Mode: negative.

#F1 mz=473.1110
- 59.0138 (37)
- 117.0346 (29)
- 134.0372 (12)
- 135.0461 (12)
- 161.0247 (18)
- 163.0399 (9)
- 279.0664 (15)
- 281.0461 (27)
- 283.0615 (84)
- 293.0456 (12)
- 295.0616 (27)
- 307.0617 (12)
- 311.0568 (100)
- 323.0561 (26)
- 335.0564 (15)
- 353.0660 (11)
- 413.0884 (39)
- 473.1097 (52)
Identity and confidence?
Ion formula C23H21O11-; adduct and structure open. Energy setting: 27.5.
Peak formulas, by exact mass: 473.1097 = C23H21O11- (precursor) | 413.0884 = C21H17O9- (C2H4O2 lost) | 353.0660 = C19H13O7- | 335.0564 = C19H11O6- | 323.0561 = C18H11O6- | 311.0568 = C17H11O6- | 307.0617 = C18H11O5- | 295.0616 = C17H11O5- | 293.0456 = C17H9O5- | 283.0615 = C16H11O5- | 281.0461 = C16H9O5- | 279.0664 = C17H11O4- | 163.0399 = C9H7O3- | 161.0247 = C9H5O3- | 135.0461 = C8H7O2- | 134.0372 = C8H6O2-• | 117.0346 = C8H5O- | 59.0138 = C2H3O2-

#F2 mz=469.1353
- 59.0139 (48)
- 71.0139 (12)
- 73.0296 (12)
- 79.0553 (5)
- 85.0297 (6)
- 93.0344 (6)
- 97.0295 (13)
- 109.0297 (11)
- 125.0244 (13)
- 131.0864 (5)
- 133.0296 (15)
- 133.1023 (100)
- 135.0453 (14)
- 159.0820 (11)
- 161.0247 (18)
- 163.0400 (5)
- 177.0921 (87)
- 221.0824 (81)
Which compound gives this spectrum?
Ion C21H25O12-, likely [M-H]- of C21H26O12; structure open. Energy setting: 27.5.
Peak formulas, by exact mass: 221.0824 = C12H13O4- | 177.0921 = C11H13O2- | 163.0400 = C9H7O3- | 161.0247 = C9H5O3- | 159.0820 = C11H11O- | 135.0453 = C8H7O2- | 133.1023 = C10H13- | 133.0296 = C8H5O2- | 131.0864 = C10H11- | 125.0244 = C6H5O3- | 109.0297 = C6H5O2- | 97.0295 = C5H5O2- | 93.0344 = C6H5O- | 85.0297 = C4H5O2- | 79.0553 = C6H7- | 73.0296 = C3H5O2- | 71.0139 = C3H3O2- | 59.0139 = C2H3O2-

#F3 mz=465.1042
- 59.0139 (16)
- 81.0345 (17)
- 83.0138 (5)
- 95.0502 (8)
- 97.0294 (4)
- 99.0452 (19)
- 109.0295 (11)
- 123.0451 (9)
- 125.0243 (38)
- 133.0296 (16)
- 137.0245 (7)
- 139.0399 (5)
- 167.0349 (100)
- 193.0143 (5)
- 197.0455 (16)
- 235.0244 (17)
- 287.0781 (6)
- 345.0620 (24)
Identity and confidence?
O=C1c2c(cc(O)c(C3OC(CO)C(O)C(O)C3O)c2O)OC(c2ccc(O)c(O)c2)C1O or a close isomer (C21H22O12, [M-H]-). Class: Flavonoids. Energy setting: 27.5.
Peak formulas, by exact mass: 345.0620 = C17H13O8- | 287.0781 = C12H15O8- | 235.0244 = C11H7O6- | 197.0455 = C9H9O5- | 193.0143 = C9H5O5- | 167.0349 = C8H7O4- | 139.0399 = C7H7O3- | 137.0245 = C7H5O3- | 133.0296 = C8H5O2- | 125.0243 = C6H5O3- | 123.0451 = C7H7O2- | 109.0295 = C6H5O2- | 99.0452 = C5H7O2- | 97.0294 = C5H5O2- | 95.0502 = C6H7O- | 83.0138 = C4H3O2- | 81.0345 = C5H5O- | 59.0139 = C2H3O2-

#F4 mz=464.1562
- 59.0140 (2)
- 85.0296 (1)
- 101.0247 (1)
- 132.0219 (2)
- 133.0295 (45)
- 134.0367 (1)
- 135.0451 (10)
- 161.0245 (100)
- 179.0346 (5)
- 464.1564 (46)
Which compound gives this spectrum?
Ion C22H26NO10-, likely [M-H]- of C22H27NO10; structure open. Energy setting: 27.5.
Peak formulas, by exact mass: 464.1564 = C22H26NO10- (precursor) | 179.0346 = C9H7O4- | 161.0245 = C9H5O3- | 135.0451 = C8H7O2- | 133.0295 = C8H5O2-

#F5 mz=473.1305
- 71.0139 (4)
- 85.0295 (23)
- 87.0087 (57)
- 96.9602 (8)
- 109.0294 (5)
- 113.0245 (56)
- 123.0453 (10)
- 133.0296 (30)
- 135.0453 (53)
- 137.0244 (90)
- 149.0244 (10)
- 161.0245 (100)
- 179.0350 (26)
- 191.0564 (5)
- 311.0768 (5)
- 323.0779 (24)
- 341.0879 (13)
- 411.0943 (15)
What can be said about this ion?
Ion C20H25O13-, likely [M-H]- of C20H26O13; structure open. Energy setting: 27.5.
Peak formulas, by exact mass: 411.0943 = C18H19O11- (C2H6O2 lost) | 341.0879 = C15H17O9- | 323.0779 = C15H15O8- | 311.0768 = C14H15O8- | 191.0564 = C7H11O6- | 179.0350 = C9H7O4- | 161.0245 = C9H5O3- | 149.0244 = C8H5O3- | 137.0244 = C7H5O3- | 135.0453 = C8H7O2- | 133.0296 = C8H5O2- | 123.0453 = C7H7O2- | 113.0245 = C5H5O3- | 109.0294 = C6H5O2- | 87.0087 = C3H3O3- | 85.0295 = C4H5O2- | 71.0139 = C3H3O2-

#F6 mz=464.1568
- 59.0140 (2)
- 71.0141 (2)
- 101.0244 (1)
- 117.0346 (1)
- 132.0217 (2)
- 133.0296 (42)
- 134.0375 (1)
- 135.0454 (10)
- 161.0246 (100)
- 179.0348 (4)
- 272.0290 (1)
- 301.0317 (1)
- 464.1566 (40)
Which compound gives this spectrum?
Ion C22H26NO10-, likely [M-H]- of C22H27NO10; structure open. Energy setting: 27.5.
Peak formulas, by exact mass: 464.1566 = C22H26NO10- (precursor) | 179.0348 = C9H7O4- | 161.0246 = C9H5O3- | 135.0454 = C8H7O2- | 133.0296 = C8H5O2-

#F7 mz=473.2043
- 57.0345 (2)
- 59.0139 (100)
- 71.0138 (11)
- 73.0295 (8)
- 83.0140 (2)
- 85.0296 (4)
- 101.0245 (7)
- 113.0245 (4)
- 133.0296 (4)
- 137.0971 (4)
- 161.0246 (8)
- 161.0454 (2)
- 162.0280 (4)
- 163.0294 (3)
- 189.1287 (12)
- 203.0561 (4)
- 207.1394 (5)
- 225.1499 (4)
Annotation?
Ion C22H33O11-, likely [M-H]- of C22H34O11; structure open. Energy setting: 27.5.
Peak formulas, by exact mass: 207.1394 = C13H19O2- | 189.1287 = C13H17O- | 161.0246 = C9H5O3- | 101.0245 = C4H5O3- | 73.0295 = C3H5O2- | 71.0138 = C3H3O2- | 59.0139 = C2H3O2-

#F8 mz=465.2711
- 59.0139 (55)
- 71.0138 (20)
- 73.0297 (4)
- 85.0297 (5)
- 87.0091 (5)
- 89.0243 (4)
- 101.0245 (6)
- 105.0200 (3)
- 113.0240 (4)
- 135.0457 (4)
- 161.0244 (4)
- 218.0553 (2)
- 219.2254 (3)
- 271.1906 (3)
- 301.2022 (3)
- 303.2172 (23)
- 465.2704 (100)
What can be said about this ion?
Ion C22H41O10-, likely [M-H]- of C22H42O10; structure open. Energy setting: 27.5.
Peak formulas, by exact mass: 465.2704 = C22H41O10- (precursor) | 303.2172 = C16H31O5- | 301.2022 = C16H29O5- | 161.0244 = C9H5O3- | 135.0457 = C8H7O2- | 113.0240 = C5H5O3- | 105.0200 = C3H5O4- | 101.0245 = C4H5O3- | 89.0243 = C3H5O3- | 87.0091 = C3H3O3- | 85.0297 = C4H5O2- | 73.0297 = C3H5O2- | 71.0138 = C3H3O2- | 59.0139 = C2H3O2-

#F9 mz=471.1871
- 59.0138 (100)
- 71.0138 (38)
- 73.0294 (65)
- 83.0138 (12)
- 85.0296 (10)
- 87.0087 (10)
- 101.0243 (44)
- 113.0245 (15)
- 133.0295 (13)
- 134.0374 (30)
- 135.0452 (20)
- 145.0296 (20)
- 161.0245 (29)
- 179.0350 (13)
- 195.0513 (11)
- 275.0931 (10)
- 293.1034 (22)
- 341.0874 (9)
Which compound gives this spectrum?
Ion formula C22H31O11-; adduct and structure open. Energy setting: 27.5.
Peak formulas, by exact mass: 341.0874 = C15H17O9- | 293.1034 = C15H17O6- | 275.0931 = C15H15O5- | 195.0513 = C6H11O7- | 179.0350 = C9H7O4- | 161.0245 = C9H5O3- | 145.0296 = C9H5O2- | 135.0452 = C8H7O2- | 134.0374 = C8H6O2-• | 133.0295 = C8H5O2- | 113.0245 = C5H5O3- | 101.0243 = C4H5O3- | 87.0087 = C3H3O3- | 85.0296 = C4H5O2- | 83.0138 = C4H3O2- | 73.0294 = C3H5O2- | 71.0138 = C3H3O2- | 59.0138 = C2H3O2-

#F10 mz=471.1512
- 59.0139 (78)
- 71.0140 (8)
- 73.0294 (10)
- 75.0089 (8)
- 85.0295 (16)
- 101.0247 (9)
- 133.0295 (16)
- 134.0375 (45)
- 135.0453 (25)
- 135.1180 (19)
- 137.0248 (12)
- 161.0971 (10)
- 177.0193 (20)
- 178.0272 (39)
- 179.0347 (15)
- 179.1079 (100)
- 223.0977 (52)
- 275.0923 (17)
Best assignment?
Ion formula C21H27O12-; adduct and structure open. Energy setting: 27.5.
Peak formulas, by exact mass: 275.0923 = C15H15O5- | 223.0977 = C12H15O4- | 179.1079 = C11H15O2- | 179.0347 = C9H7O4- | 178.0272 = C9H6O4-• | 177.0193 = C9H5O4- | 161.0971 = C11H13O- | 137.0248 = C7H5O3- | 135.1180 = C10H15- | 135.0453 = C8H7O2- | 134.0375 = C8H6O2-• | 133.0295 = C8H5O2- | 101.0247 = C4H5O3- | 85.0295 = C4H5O2- | 75.0089 = C2H3O3- | 73.0294 = C3H5O2- | 71.0140 = C3H3O2- | 59.0139 = C2H3O2-

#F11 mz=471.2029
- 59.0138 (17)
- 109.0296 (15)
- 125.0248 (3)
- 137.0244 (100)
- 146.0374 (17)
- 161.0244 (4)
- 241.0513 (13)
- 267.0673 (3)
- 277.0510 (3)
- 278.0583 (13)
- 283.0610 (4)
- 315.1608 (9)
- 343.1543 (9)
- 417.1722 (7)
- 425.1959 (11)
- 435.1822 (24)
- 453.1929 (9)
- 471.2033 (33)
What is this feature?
Ion formula C26H31O8-; adduct and structure open. Energy setting: 27.5.
Peak formulas, by exact mass: 471.2033 = C26H31O8- (precursor) | 453.1929 = C26H29O7- (H2O lost) | 435.1822 = C26H27O6- (2 H2O lost) | 425.1959 = C25H29O6- (CH2O2 lost) | 417.1722 = C26H25O5- (3 H2O lost) | 343.1543 = C20H23O5- | 315.1608 = C19H23O4- | 278.0583 = C17H10O4-• | 241.0513 = C14H9O4- | 146.0374 = C9H6O2-• | 137.0244 = C7H5O3- | 109.0296 = C6H5O2- | 59.0138 = C2H3O2-

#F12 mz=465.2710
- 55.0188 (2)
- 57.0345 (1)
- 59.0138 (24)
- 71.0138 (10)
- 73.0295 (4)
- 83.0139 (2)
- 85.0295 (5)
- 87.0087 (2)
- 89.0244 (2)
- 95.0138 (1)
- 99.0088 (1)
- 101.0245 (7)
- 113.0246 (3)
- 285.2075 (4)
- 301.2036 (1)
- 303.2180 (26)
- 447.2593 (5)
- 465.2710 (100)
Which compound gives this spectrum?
Ion C22H41O10-, likely [M-H]- of C22H42O10; structure open. Energy setting: 27.5.
Peak formulas, by exact mass: 465.2710 = C22H41O10- (precursor) | 447.2593 = C22H39O9- (H2O lost) | 303.2180 = C16H31O5- | 285.2075 = C16H29O4- | 113.0246 = C5H5O3- | 101.0245 = C4H5O3- | 89.0244 = C3H5O3- | 87.0087 = C3H3O3- | 85.0295 = C4H5O2- | 83.0139 = C4H3O2- | 73.0295 = C3H5O2- | 71.0138 = C3H3O2- | 59.0138 = C2H3O2- | 55.0188 = C3H3O-

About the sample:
Source given for the study: Alsophila spinulosa
Instrument: Q Exactive
Study: Reference metabolome of Alsophila spinulosa, several tissues, redundant spectra removed
